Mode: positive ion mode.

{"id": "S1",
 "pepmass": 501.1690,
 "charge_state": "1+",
 "data": [[70.0658, 100, "C4H8N+"], [431.1523, 81, "C17H28NaO11+ loss of C2H2N2O"], [86.0972, 64, "C5H12N+"], [116.0711, 53, "C5H10NO2+"], [138.0551, 36, "C7H8NO2+"], [226.0697, 35, "C8H13NNaO5+"], [159.0284, 35, "C6H7O5+"], [110.0719, 31], [72.0816, 29, "C4H10N+"], [129.1026, 26, "C6H13N2O+"], [300.0967, 25], [227.0728, 23, "C17H9N+•"], [229.1555, 23, "C11H21N2O3+"], [298.0906, 23, "C11H17NNaO7+"]]}
-> The ion is C19H30N2NaO12+. This ion alone may not settle the call. (p = 0.90). Eluted at 7.2 min.

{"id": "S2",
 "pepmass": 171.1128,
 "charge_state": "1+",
 "data": [[70.0658, 100, "C4H8N+"], [102.0554, 26, "C4H8NO2+ loss of C4H7N"], [84.0450, 20, "C4H6NO+ loss of C4H9NO"], [116.0709, 15, "C5H10NO2+ loss of C3H5N"], [128.0708, 15, "C6H10NO2+ loss of C2H5N"], [84.0814, 15, "C5H10N+ loss of C3H5NO2"], [127.0504, 14, "C5H7N2O2+ loss of C3H8"], [86.0970, 13, "C5H12N+ loss of C3H3NO2"], [110.0604, 12, "C6H8NO+ loss of C2H7NO"], [128.1072, 11, "C7H14NO+ loss of HNCO"], [82.0658, 10, "C5H8N+ loss of C3H7NO2"], [101.0714, 10, "C4H9N2O+ loss of C4H6O"], [88.0399, 9, "C3H6NO2+ loss of C5H9N"], [72.0816, 8, "C4H10N+ loss of C4H5NO2"]]}
-> The ion is C8H15N2O2+. (p = 0.99). Eluted at 7.3 min.

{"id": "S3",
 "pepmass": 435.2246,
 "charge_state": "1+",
 "data": [[70.0658, 100, "C4H8N+"], [279.1339, 50, "C14H19N2O4+"], [286.1032, 36, "C11H16N3O6+"], [127.0867, 32, "C6H11N2O+"], [155.0815, 26, "C7H11N2O2+"], [159.0916, 19, "C10H11N2+"], [136.0757, 17, "C8H10NO+"], [72.0814, 16, "C4H10N+"], [170.0600, 14, "C11H8NO+"], [130.0652, 13, "C9H8N+"], [86.0969, 13, "C5H12N+"], [336.1553, 10, "C16H22N3O5+ loss of C5H9NO"], [132.0809, 8, "C9H10N+"], [128.0708, 8, "C6H10NO2+"]]}
-> C21H31N4O6+; most likely C21H30N4O6 as [M+H]+. No structure assigned. Likely class: Polypeptides. (p = 0.96). Eluted at 7.7 min.
Chance of each structure for C21H30N4O6 [M+H]+: 20% CC(C)C(N)C(=O)NCC(=O)N1CCCC1C(=O)NC(Cc1ccc(O)cc1)C(=O)O (in silico); 80% not listed

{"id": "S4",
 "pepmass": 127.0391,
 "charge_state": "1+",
 "data": [[127.0392, 100, "C6H7O3+ precursor"], [109.0287, 27, "C6H5O2+ loss of H2O"], [81.0341, 19, "C5H5O+ loss of CH2O2"], [71.0498, 7, "C4H7O+ loss of C2O2"], [110.0239, 6], [99.0444, 6, "C5H7O2+ loss of CO"], [83.0497, 2, "C5H7O+ loss of CO2"], [81.0704, 2], [83.0133, 2, "C4H3O2+ loss of C2H4O"], [84.0449, 2], [85.0289, 1, "C4H5O2+ loss of C2H2O"], [97.0288, 1, "C5H5O2+ loss of CH2O"], [70.0658, 1], [109.0650, 1]]}
-> The ion is C6H7O3+. (p = 1.00). Eluted at 7.0 min.

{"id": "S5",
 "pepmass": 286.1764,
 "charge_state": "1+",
 "data": [[70.0658, 100, "C4H8N+"], [127.0868, 48, "C6H11N2O+"], [155.0815, 30, "C7H11N2O2+"], [173.0921, 28, "C7H13N2O3+"], [86.0970, 23, "C5H12N+"], [116.0708, 11, "C5H10NO2+"], [229.1546, 10, "C11H21N2O3+ loss of C2H3NO"], [286.1752, 9, "C13H24N3O4+ precursor"], [72.0814, 8, "C4H10N+"], [110.0716, 8, "C5H8N3+"], [84.0813, 5, "C5H10N+"], [187.1077, 5, "C8H15N2O3+ loss of C5H9NO"], [175.1190, 4], [143.1179, 3]]}
-> C13H24N3O4+; most likely C13H23N3O4 as [M+H]+. No structure assigned. (p = 0.98). Eluted at 7.3 min.
Chance of each structure for C13H23N3O4 [M+H]+: 16% Gly-Pro-Ile, CCC(C)C(NC(=O)C1CCCN1C(=O)CN)C(=O)O; 10% Gly-Pro-Leu, CC(C)CC(NC(=O)C1CCCN1C(=O)CN)C(=O)O; 74% not listed

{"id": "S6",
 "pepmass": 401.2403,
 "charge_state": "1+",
 "data": [[70.0658, 100, "C4H8N+"], [187.1077, 34, "C8H15N2O3+"], [86.0969, 32, "C5H12N+"], [217.1182, 31, "C9H17N2O4+"], [116.0708, 10, "C5H10NO2+"], [225.1708, 9, "C11H21N4O+"], [175.1190, 8, "C6H15N4O2+"], [112.0872, 8, "C5H10N3+"], [215.1390, 7, "C10H19N2O3+"], [187.1436, 7, "C9H19N2O2+"], [72.0814, 7, "C4H10N+"], [157.1335, 5, "C8H17N2O+"], [288.2028, 5], [84.0813, 5, "C5H10N+"]]}
-> C18H33N4O6+; most likely C18H32N4O6 as [M+H]+. No structure assigned. (p = 0.96). Eluted at 7.5 min.

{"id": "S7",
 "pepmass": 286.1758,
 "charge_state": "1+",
 "data": [[70.0658, 100, "C4H8N+"], [175.1191, 64], [86.0970, 62, "C5H12N+"], [116.0708, 48, "C5H10NO2+"], [127.0867, 27, "C6H11N2O+"], [72.0815, 25, "C4H10N+"], [84.0814, 18, "C5H10N+"], [71.0691, 17], [120.0809, 15, "C8H10N+"], [114.0552, 15, "C5H8NO2+"], [128.0904, 14], [158.0923, 13, "C6H12N3O2+"], [143.1176, 12, "C7H15N2O+"], [155.0815, 12, "C7H11N2O2+"]]}
-> C13H24N3O4+; most likely C13H23N3O4 as [M+H]+. No structure assigned. (p = 0.96). Eluted at 7.5 min.

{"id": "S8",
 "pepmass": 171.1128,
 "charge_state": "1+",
 "data": [[70.0658, 100, "C4H8N+"], [131.1263, 23], [86.0970, 18, "C5H12N+ loss of C3H3NO2"], [128.1072, 17, "C7H14NO+ loss of HNCO"], [72.0815, 13, "C4H10N+ loss of C4H5NO2"], [87.0559, 8, "C3H7N2O+ loss of C5H8O"], [116.0709, 8, "C5H10NO2+ loss of C3H5N"], [130.1228, 7], [145.0847, 7], [96.0893, 6], [101.0714, 6, "C4H9N2O+ loss of C4H6O"], [84.0814, 6, "C5H10N+ loss of C3H5NO2"], [110.0968, 4, "C7H12N+ loss of CH3NO2"], [84.0450, 4]]}
-> The ion is C8H15N2O2+. (p = 0.99). Eluted at 7.7 min.

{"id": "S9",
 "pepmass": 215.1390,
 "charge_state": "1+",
 "data": [[70.0658, 100, "C4H8N+"], [169.0970, 23, "C8H13N2O2+ loss of C2H6O"], [215.1389, 22, "C10H19N2O3+ precursor"], [123.0918, 8, "C7H11N2+ loss of C3H8O3"], [86.0970, 7, "C5H12N+"], [98.0605, 6, "C5H8NO+"], [197.0921, 5], [187.1441, 5, "C9H19N2O2+ loss of CO"], [72.0815, 5, "C4H10N+"], [144.0656, 4, "C6H10NO3+ loss of C4H9N"], [116.0708, 4, "C5H10NO2+ loss of C5H9NO"], [169.1333, 3], [74.0607, 3], [101.0713, 3]]}
-> The ion is C10H19N2O3+. Likely class: Carboxylic acids and derivatives. May be an in-source fragment. (p = 1.00). Eluted at 7.7 min.

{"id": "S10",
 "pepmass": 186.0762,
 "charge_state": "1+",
 "data": [[138.0550, 100, "C7H8NO2+ loss of CH4O2"], [186.0764, 59, "C8H12NO4+ precursor"], [126.0551, 59, "C6H8NO2+ loss of C2H4O2"], [114.0553, 54, "C5H8NO2+ loss of C3H4O2"], [144.0657, 41, "C6H10NO3+ loss of C2H2O"], [140.0706, 35, "C7H10NO2+ loss of CH2O2"], [168.0655, 26, "C8H10NO3+ loss of H2O"], [85.0290, 24, "C4H5O2+"], [84.0450, 22, "C4H6NO+"], [98.0605, 21, "C5H8NO+ loss of C3H4O3"], [96.0448, 21, "C5H6NO+ loss of C3H6O3"], [70.0658, 20, "C4H8N+"], [128.0344, 19, "C5H6NO3+ loss of C3H6O"], [82.0293, 10, "C4H4NO+"]]}
-> The ion is C8H12NO4+. (p = 1.00). Eluted at 7.1 min.

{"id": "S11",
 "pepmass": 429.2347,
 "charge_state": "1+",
 "data": [[70.0658, 100, "C4H8N+"], [229.1546, 34, "C11H21N2O3+"], [230.1580, 33], [86.0970, 24, "C5H12N+"], [71.0691, 18], [72.0814, 13, "C4H10N+"], [217.1183, 13, "C9H17N2O4+"], [218.1218, 10], [84.0814, 10, "C5H10N+"], [102.0554, 7, "C4H8NO2+"], [116.0709, 7, "C5H10NO2+"], [129.1024, 5, "C6H13N2O+"], [84.0450, 5, "C4H6NO+"], [202.0816, 4, "C7H12N3O4+"]]}
-> C19H33N4O7+; most likely C19H32N4O7 as [M+H]+. No structure assigned. (p = 0.97). Eluted at 7.6 min.

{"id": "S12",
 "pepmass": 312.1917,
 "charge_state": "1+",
 "data": [[116.0708, 100, "C5H10NO2+"], [72.0814, 90, "C4H10N+"], [171.1490, 47, "C9H19N2O+"], [70.0658, 29, "C4H8N+"], [199.1440, 21, "C10H19N2O2+"], [86.0969, 4], [110.0715, 3], [215.1388, 2], [84.0813, 2]]}
-> C15H26N3O4+; most likely C15H25N3O4 as [M+H]+. No structure assigned. Likely class: Carboxylic acids and derivatives. (p = 0.93). Eluted at 7.3 min.
Chance of each structure for C15H25N3O4 [M+H]+: 7% Val-pro-pro, CC(C)C(N)C(=O)N1CCCC1C(=O)N1CCCC1C(=O)O; 5% Pro-Val-Pro, CC(C)C(NC(=O)C1CCCN1)C(=O)N1CCCC1C(=O)O; 88% not listed

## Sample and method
Source: Streptomyces clavuligerus
Mass spectrometer: Q Exactive
Study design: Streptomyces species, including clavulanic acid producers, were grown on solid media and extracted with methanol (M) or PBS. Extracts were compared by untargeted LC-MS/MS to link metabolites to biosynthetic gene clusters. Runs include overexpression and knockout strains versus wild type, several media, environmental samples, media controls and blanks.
This injection: genotype: nocE overexpression; extract: methanol
Title: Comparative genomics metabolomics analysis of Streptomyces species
